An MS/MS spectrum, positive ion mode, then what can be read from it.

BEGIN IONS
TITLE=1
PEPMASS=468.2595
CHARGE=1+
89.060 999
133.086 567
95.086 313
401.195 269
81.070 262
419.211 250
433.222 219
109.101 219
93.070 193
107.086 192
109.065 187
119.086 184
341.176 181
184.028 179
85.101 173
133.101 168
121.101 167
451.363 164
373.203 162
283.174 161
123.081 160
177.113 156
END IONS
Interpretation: C24H38NO8+; most likely C24H34O8 as [M+NH4]+. No structure assigned. Retention 9.5 min.
Assigned peaks: m/z 81.070 C6H9+ | m/z 85.101 C6H13+ | m/z 89.060 C4H9O2+ | m/z 93.070 C7H9+ | m/z 95.086 C7H11+ | m/z 107.086 C8H11+ | m/z 109.065 C7H9O+ | m/z 109.101 C8H13+ | m/z 119.086 C9H11+ | m/z 121.101 C9H13+ | m/z 123.081 C8H11O+ | m/z 133.086 C6H13O3+ | m/z 133.101 C10H13+ | m/z 177.113 C8H17O4+ | m/z 373.203 C22H29O5+ (C2H9NO3 lost) | m/z 401.195 C23H29O6+ (CH9NO2 lost) | m/z 433.222 C24H33O7+ (H2O + NH3 lost)

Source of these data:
Source given for the study: environmental samples
Mass spectrometer: Q Exactive
Study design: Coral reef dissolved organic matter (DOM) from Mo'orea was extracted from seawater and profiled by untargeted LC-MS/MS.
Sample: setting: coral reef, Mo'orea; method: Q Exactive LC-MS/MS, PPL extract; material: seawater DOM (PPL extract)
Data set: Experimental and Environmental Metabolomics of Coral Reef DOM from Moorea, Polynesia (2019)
